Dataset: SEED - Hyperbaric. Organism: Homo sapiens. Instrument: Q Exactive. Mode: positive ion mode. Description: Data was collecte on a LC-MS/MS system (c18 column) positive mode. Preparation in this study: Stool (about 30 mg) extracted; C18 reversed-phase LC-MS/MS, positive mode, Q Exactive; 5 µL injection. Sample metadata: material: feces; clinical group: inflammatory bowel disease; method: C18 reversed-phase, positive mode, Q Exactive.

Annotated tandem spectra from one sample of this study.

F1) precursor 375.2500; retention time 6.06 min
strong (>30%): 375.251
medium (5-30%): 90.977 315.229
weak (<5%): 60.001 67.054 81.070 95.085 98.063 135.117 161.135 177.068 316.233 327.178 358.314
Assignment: Ion C21H36NaO4+, likely [M+Na]+ of C21H36O4; structure open.

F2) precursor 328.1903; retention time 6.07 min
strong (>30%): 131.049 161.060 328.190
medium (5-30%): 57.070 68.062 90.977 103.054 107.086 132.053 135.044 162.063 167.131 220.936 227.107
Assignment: Composition C20H26NO3+; not identified further.

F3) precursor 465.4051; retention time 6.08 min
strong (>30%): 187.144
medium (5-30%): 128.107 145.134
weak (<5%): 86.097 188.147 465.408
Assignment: Level 4: C28H52N2O3 | [M+H]+.

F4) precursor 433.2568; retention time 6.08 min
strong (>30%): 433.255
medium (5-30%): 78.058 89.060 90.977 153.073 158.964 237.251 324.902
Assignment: No annotation.

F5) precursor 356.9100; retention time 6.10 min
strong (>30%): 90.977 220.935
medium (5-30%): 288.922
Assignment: Unassigned.

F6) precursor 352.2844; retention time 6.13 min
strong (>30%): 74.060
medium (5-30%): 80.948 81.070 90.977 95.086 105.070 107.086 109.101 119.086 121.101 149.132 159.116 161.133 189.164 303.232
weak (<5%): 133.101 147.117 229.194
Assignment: Composition C21H38NO3+; not identified further.
Candidates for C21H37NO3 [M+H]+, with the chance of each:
  0.06 CON(C)C(=O)C(C)C(O)CC1C(C)=CCC2C(C)(C)CCCC12C
  0.05 C=C1CCC2C(O)C(C3(C)CCC(O)CC3CNCCO)CCC12C
  0.89 not listed

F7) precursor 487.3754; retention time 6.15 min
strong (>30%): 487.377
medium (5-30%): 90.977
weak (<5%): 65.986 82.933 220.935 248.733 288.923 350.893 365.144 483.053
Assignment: Unassigned.

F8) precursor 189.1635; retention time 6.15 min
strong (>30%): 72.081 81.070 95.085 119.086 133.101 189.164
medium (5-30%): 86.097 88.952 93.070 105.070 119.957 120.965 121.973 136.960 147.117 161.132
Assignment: Composition C14H21+; not identified further.

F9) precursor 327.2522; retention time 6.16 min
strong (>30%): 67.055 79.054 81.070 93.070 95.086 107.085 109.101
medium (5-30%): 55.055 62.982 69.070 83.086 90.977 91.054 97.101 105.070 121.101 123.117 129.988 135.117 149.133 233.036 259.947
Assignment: Ion C19H35O4+, likely [M+H]+ of C19H34O4; structure open.

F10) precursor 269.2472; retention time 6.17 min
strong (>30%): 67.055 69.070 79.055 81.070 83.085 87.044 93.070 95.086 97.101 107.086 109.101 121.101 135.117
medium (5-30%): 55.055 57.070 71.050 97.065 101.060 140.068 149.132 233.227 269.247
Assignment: Composition C17H33O2+; not identified further.

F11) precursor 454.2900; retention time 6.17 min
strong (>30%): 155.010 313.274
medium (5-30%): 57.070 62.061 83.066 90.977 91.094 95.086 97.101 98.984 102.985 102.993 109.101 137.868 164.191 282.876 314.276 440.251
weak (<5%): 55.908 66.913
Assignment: Level 3: LPE 16:0 | C21H44NO7P | [M+H]+. Branching and the place of the chain on the backbone are not determined.

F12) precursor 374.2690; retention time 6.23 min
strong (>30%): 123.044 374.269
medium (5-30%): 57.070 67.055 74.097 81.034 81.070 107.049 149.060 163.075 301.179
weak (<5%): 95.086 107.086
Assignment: Ion C23H36NO3+, likely [M+H]+ of C23H35NO3; structure open.
Candidates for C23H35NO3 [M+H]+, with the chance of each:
  0.20 CC(C)CNC(=O)C=CC=CCCCCCCCCc1ccc(O)c(O)c1 (in silico)
  0.80 not listed
